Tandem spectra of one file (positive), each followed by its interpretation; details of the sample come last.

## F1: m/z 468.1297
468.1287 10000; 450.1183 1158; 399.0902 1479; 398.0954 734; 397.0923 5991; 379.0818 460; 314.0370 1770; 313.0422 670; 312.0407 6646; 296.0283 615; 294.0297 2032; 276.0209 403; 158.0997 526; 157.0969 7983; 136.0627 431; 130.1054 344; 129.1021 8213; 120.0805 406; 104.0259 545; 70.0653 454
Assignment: Main product ions: 312.0407 C11H16Cl2NO5+, 157.0969 C7H13N2O2+, 129.1021 C6H13N2O+. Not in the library, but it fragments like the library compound (CC(N)C(=O)CC(NC1C2C(C(=O)CC(O)C2O)C(=O)OC1(C)C(Cl)Cl)C(N)=O) offset by +14.0157 = +CH2. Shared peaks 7, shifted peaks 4. So [M+H]+ of C18H27Cl2N3O7. Treat the relationship as a lead only. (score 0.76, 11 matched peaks). Retention time: 168 s.

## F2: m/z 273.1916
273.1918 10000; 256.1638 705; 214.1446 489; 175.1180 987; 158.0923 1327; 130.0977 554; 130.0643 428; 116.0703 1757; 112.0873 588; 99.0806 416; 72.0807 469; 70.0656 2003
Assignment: Assigned ions: 158.0923 C6H12N3O2+, 116.0703 C5H10NO2+, 70.0656 C4H8N+. C12H25N4O3+; most likely C12H24N4O3 as [M+H]+. No structure assigned. Likely class: Carboxylic acids and derivatives. Retention time: 119 s.

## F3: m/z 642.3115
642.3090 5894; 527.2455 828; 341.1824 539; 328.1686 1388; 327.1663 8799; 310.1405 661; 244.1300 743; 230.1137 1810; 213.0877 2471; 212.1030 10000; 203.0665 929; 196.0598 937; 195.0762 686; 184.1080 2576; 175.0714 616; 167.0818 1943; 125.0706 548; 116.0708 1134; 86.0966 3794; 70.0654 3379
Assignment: Main product ions: 327.1663 C14H23N4O5+, 212.1030 C9H14N3O3+, 86.0966 C5H12N+. C27H44N7O11+; most likely C27H43N7O11 as [M+H]+. No structure assigned. Likely class: Polypeptides. Retention time: 193 s.

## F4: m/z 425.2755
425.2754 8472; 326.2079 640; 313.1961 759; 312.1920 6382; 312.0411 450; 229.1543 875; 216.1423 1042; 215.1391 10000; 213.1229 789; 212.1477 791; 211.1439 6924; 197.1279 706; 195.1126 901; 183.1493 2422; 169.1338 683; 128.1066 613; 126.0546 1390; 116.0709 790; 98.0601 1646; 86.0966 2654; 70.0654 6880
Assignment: C21H37N4O5+; most likely C21H36N4O5 as [M+H]+. No structure assigned. Likely class: Polypeptides. Retention time: 191 s.
Structure candidates for C21H36N4O5 [M+H]+, most likely first: CCC(C)C(N)C(=O)N1CCCC1C(=O)N1CCCC1C(=O)NC(C(=O)O)C(C)C (in silico), p=12%; CC(C)CC(N)C(=O)N1CCCC1C(=O)N1CCCC1C(=O)NC(C(=O)O)C(C)C (in silico), p=6%; not listed, p=82%

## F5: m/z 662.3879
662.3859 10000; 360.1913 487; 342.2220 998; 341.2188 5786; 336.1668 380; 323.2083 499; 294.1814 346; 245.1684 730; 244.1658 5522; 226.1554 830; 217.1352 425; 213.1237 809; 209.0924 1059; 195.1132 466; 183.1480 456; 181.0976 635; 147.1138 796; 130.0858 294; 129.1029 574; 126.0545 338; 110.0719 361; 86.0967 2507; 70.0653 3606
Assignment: Fragments: 341.2188 C16H29N4O4+, 244.1658 C11H22N3O3+. C32H52N7O8+; most likely C32H51N7O8 as [M+H]+. No structure assigned. Likely class: Polypeptides. Retention time: 189 s.
Structure candidates for C32H51N7O8 [M+H]+, most likely first: CCC(C)C(NC(=O)C1CCCN1C(=O)C1CCC(=O)N1)C(=O)N1CCCC1C(=O)N1CCCC1C(=O)NC(CCCCN)C(=O)O (in silico), p=15%; CC(C)CC(NC(=O)C1CCCN1C(=O)C1CCC(=O)N1)C(=O)N1CCCC1C(=O)N1CCCC1C(=O)NC(CCCCN)C(=O)O (in silico), p=3%; not listed, p=82%

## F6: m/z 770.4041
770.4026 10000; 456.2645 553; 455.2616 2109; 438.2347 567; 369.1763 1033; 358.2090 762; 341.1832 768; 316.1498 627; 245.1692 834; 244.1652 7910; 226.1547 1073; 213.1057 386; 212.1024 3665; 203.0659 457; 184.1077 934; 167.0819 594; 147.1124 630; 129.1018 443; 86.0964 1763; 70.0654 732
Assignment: C33H56N9O12+; most likely C33H55N9O12 as [M+H]+. No structure assigned. Likely class: Peptidomimetics. Retention time: 74 s.
Structure candidates for C33H55N9O12 [M+H]+, most likely first: CCC(C)C(NC(=O)C(CC(=O)O)NC(=O)C(N)CO)C(=O)N1CCCC1C(=O)NC(CC(N)=O)C(=O)N1CCCC1C(=O)NC(CCCCN)C(=O)O (in silico), p=6%; CC(C)CC(NC(=O)C(CC(=O)O)NC(=O)C(N)CO)C(=O)N1CCCC1C(=O)NC(CC(N)=O)C(=O)N1CCCC1C(=O)NC(CCCCN)C(=O)O (in silico), p=4%; not listed, p=90%

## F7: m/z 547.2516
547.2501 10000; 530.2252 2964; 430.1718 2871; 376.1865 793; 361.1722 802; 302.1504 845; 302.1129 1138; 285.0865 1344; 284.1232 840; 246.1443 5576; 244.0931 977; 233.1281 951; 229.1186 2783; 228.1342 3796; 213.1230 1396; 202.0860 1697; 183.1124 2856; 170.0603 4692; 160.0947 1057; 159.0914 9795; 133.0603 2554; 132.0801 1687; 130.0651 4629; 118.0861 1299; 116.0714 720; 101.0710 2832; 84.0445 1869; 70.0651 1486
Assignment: C25H35N6O8+; most likely C25H34N6O8 as [M+H]+. No structure assigned. Likely class: Polypeptides. Retention time: 202 s.
Structure candidates for C25H34N6O8 [M+H]+, most likely first: CC(C)C(NC(=O)C(CCC(N)=O)NC(=O)C(CC(=O)O)NC(=O)C(N)Cc1c[nH]c2ccccc12)C(=O)O (in silico), p=22%; not listed, p=78%

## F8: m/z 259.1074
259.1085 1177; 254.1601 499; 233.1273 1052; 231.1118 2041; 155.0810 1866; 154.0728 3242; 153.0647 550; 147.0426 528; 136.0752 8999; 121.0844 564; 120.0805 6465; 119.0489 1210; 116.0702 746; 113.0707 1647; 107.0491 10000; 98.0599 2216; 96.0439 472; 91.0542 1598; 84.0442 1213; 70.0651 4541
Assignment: Peaks explained: 231.1118 C13H15N2O2+, 136.0752 C8H10NO+, 120.0805 C8H10N+, 107.0491 C7H7O+, 98.0599 C5H8NO+, 70.0651 C4H8N+. Ion formula C14H15N2O3+; adduct and structure open. Likely class: Carboxylic acids and derivatives. Retention time: 90 s.

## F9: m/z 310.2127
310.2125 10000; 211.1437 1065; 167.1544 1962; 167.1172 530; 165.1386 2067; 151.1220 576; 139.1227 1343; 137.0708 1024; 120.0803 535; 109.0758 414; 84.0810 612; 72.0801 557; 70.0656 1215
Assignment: Ion formula C16H28N3O3+; adduct and structure open. Retention time: 179 s.

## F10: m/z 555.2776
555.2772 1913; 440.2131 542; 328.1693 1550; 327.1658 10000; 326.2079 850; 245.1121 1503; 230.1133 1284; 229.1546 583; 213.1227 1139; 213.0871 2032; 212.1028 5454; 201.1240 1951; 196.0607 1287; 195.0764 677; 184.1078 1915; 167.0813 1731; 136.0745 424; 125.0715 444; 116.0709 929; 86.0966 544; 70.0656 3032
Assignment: C24H39N6O9+; most likely C24H38N6O9 as [M+H]+. No structure assigned. Likely class: Polypeptides. Retention time: 180 s.
Structure candidates for C24H38N6O9 [M+H]+, most likely first: CCC(C)C(NC(=O)C(N)CC(=O)O)C(=O)N1CCCC1C(=O)NC(CC(N)=O)C(=O)N1CCCC1C(=O)O (in silico), p=7%; CC(C)CC(NC(=O)C(N)CC(=O)O)C(=O)N1CCCC1C(=O)NC(CC(N)=O)C(=O)N1CCCC1C(=O)O (in silico), p=3%; not listed, p=90%

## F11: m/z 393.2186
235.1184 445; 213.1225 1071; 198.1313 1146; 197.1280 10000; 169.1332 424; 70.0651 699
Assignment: No annotation. Retention time: 103 s.

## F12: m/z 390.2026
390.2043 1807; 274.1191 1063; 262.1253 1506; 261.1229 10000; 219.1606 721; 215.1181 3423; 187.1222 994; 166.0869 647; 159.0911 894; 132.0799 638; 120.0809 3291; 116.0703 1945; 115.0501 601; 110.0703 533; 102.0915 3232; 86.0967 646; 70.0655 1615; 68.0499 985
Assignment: C20H28N3O5+; most likely C20H27N3O5 as [M+H]+. No structure assigned. Likely class: Carboxylic acids and derivatives. Retention time: 201 s.
Structure candidates for C20H27N3O5 [M+H]+, most likely first: CC(CO)CC(N)C(=O)N1C=CCC1C(=O)NC(Cc1ccccc1)C(=O)O (in silico), p=11%; not listed, p=89%

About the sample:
Species: Burkholderia
Mass spectrometer: impact
This injection: strain: Burkholderia multivorans CF-1; time: 24 h; medium: LB; extract: solid-phase extraction
Data set: Burkholderia trimethoprim LB
Accession: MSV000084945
